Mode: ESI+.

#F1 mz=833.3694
70.066[0.607](C4H8N+) 113.005[0.042] 136.076[0.233](C8H10NO+)
157.098[0.047](C7H13N2O2+) 185.093[0.159](C8H13N2O3+) 197.130[0.088](C10H17N2O2+)
225.124[0.201](C11H17N2O3+) 242.113[0.044] 260.125[1.000](C10H18N3O5+)
340.151[0.298] 383.193[0.072] 411.188[0.644]
460.464[0.046] 546.260[0.041] 614.400[0.047]
681.953[0.040] 709.765[0.044] 750.312[0.052](C36H44N7O11+ (CH9NO3 lost))
Annotation?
C37H53N8O14+; most likely C37H52N8O14 as [M+H]+. No structure assigned. Class: Polypeptides. Eluted at 485 s.
Candidates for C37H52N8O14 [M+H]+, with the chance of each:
  CC(C)CC(NC(=O)C1CCC(=O)N1)C(=O)NC(CC(=O)O)C(=O)NC(C)C(=O)NC(Cc1ccc(O)cc1)C(=O)N1CCCC1C(=O)NC(CO)C(=O)NCC(=O)O (in silico), p=0.09
  CCC(C)C(NC(=O)C1CCC(=O)N1)C(=O)NC(CC(=O)O)C(=O)NC(C)C(=O)NC(Cc1ccc(O)cc1)C(=O)N1CCCC1C(=O)NC(CO)C(=O)NCC(=O)O (in silico), p=0.03
  not listed, p=0.88

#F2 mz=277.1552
70.066[0.267](C4H8N+) 98.061[0.127](C5H8NO+ (C10H13NO2 lost)) 120.081[0.558](C8H10N+ (C7H11NO3 lost))
130.087[0.105](C6H12NO2+ (C9H9NO lost)) 154.074[0.022] 217.134[0.031]
235.170[0.021] 245.129[1.000](C14H17N2O2+ (CH4O lost)) 277.155[0.049](C15H21N2O3+ (precursor))
Annotation?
C15H21N2O3+; most likely C15H20N2O3 as [M+H]+. No structure assigned. Class: Carboxylic acids and derivatives. Eluted at 492 s.

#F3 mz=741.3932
70.066[1.000](C4H8N+) 86.097[0.059](C5H12N+) 120.081[0.103](C8H10N+)
127.087[0.103](C6H11N2O+) 155.082[0.499](C7H11N2O2+) 183.150[0.295](C10H19N2O+)
188.144[0.125](C13H18N+) 213.087[0.056](C9H13N2O4+) 217.135[0.188](C13H17N2O+)
230.114[0.584](C9H16N3O4+) 240.172[0.045](C12H22N3O2+) 245.129[0.063](C14H17N2O2+)
252.135[0.115](C12H18N3O3+) 337.224[0.380] 365.220[0.142](C18H29N4O4+)
484.292[0.266] 512.288[0.271] 741.395[0.451](C36H53N8O9+ (precursor))
What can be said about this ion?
C36H53N8O9+; most likely C36H52N8O9 as [M+H]+. No structure assigned. Eluted at 487 s.
Candidates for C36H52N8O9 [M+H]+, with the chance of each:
  CCC(C)C(NC(=O)C1CCCN1C(=O)CNC(=O)C1CCCN1C(=O)C(N)Cc1ccccc1)C(=O)N1CCCC1C(=O)NC(CC(N)=O)C(=O)O, p=0.39
  not listed, p=0.61

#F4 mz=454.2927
70.066[1.000](C4H8N+) 72.082[0.068](C4H10N+) 84.082[0.031]
86.097[0.154](C5H12N+) 110.072[0.064](C5H8N3+) 116.071[0.088](C5H10NO2+)
120.081[0.028] 129.103[0.079](C6H13N2O+) 183.150[0.025]
198.149[0.407](C11H20NO2+) 211.145[0.034] 226.144[0.854](C12H20NO3+)
339.229[0.076](C18H31N2O4+ (C5H9NO2 lost))
Which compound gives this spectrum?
C23H40N3O6+; most likely C23H39N3O6 as [M+H]+. No structure assigned. Eluted at 495 s.

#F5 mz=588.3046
70.066[1.000](C4H8N+) 86.097[0.112](C5H12N+) 116.071[0.091](C5H10NO2+)
122.072[0.100](C6H8N3+) 169.134[0.081](C9H17N2O+) 183.150[0.248](C10H19N2O+)
197.129[0.081](C10H17N2O2+) 199.108[0.242](C9H15N2O3+) 211.145[0.242](C11H19N2O2+)
217.134[0.181](C13H17N2O+) 227.103[0.321](C10H15N2O4+) 229.119[0.099](C10H17N2O4+)
235.156[0.126] 245.129[0.085](C14H17N2O2+) 263.151[0.287](C13H19N4O2+)
326.208[0.081](C16H28N3O4+) 344.182[0.552](C15H26N3O6+) 473.287[0.086]
Identity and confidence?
C29H42N5O8+; most likely C29H41N5O8 as [M+H]+. No structure assigned. Eluted at 485 s.
Candidates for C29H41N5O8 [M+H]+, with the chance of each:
  CC(C)C(NC(=O)C(CCC(=O)O)NC(=O)C1CCCN1C(=O)C(Cc1ccccc1)NC(=O)C1CCCN1)C(=O)O (in silico), p=0.11
  not listed, p=0.89

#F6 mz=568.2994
70.066[1.000](C4H8N+) 72.082[0.065](C4H10N+) 84.045[0.065](C4H6NO+)
86.097[0.137](C5H12N+) 116.071[0.024] 129.103[0.061](C6H13N2O+)
169.134[0.646](C9H17N2O+) 183.150[0.026] 197.129[0.202](C10H17N2O2+)
213.088[0.022] 226.119[0.025] 230.114[0.151](C9H16N3O4+)
241.083[0.027] 328.224[0.319](C16H30N3O4+) 338.136[0.162](C15H20N3O6+)
409.209[0.137](C19H29N4O6+ (C7H13NO3 lost)) 437.204[0.086](C20H29N4O7+ (C6H13NO2 lost))
Annotation?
C26H42N5O9+; most likely C26H41N5O9 as [M+H]+. No structure assigned. Class: Polypeptides. Eluted at 496 s.
Candidates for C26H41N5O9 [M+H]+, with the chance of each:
  CC(C)CC(NC(=O)C(NC(=O)C1CCCN1C(=O)C(CCC(=O)O)NC(=O)C1CCC(=O)N1)C(C)C)C(=O)O (in silico), p=0.12
  not listed, p=0.88

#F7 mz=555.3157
70.066[1.000](C4H8N+) 86.097[0.372](C5H12N+) 98.061[0.091](C5H8NO+)
120.081[0.097](C8H10N+) 126.056[0.124](C6H8NO2+) 130.050[0.074](C5H8NO3+)
136.076[0.109](C8H10NO+) 147.077[0.179](C5H11N2O3+) 183.150[0.230](C10H19N2O+)
211.145[0.200](C11H19N2O2+) 245.114[0.540](C10H17N2O5+) 248.125[0.234](C9H18N3O5+)
283.145[0.068](C17H19N2O2+) 308.197[0.095] 312.193[0.104](C15H26N3O4+)
409.246[0.084](C20H33N4O5+ (C5H10N2O3 lost)) 458.262[0.097](C20H36N5O7+ (C5H7NO lost)) 555.315[0.890](C25H43N6O8+ (precursor))
Annotation?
C25H43N6O8+; most likely C25H42N6O8 as [M+H]+. No structure assigned. Class: Polypeptides. Eluted at 485 s.
Candidates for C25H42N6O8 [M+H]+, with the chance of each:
  CC(C)CC(NC(=O)C1CCCN1C(=O)C1CCCN1)C(=O)NC(C(=O)NC(CCC(N)=O)C(=O)O)C(C)O (in silico), p=0.09
  CCC(C)C(NC(=O)C1CCCN1C(=O)C1CCCN1)C(=O)NC(C(=O)NC(CCC(N)=O)C(=O)O)C(C)O (in silico), p=0.05
  not listed, p=0.86

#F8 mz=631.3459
70.066[0.982](C4H8N+) 86.097[0.178](C5H12N+) 101.017[0.097]
120.081[0.222](C8H10N+) 127.087[0.434](C6H11N2O+) 155.082[0.529](C7H11N2O2+)
183.150[1.000](C10H19N2O+) 198.033[0.201] 211.145[0.649](C11H19N2O2+)
216.044[0.097] 217.134[0.097](C13H17N2O+) 245.129[0.093](C14H17N2O2+)
284.140[0.174](C16H18N3O2+) 299.082[0.083](C19H11N2O2+) 312.192[0.085](C15H26N3O4+)
330.203[0.669](C15H28N3O5+) 399.204[0.118](C21H27N4O4+) 512.288[0.125](C27H38N5O5+ (C4H9NO3 lost))
Best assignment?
C31H47N6O8+; most likely C31H46N6O8 as [M+H]+. No structure assigned. Class: Polypeptides. Eluted at 493 s.

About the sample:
Organism or sample type: Pseudomonas putida
Acquired on: Q Exactive
Study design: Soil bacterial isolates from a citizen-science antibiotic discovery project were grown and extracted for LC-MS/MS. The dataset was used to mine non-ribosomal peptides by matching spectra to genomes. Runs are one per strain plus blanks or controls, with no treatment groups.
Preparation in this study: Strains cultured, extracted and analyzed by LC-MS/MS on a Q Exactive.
Sample metadata: strain: 16YSM-E48
Title: Tiny Earth JGI strains Batch 1
MassIVE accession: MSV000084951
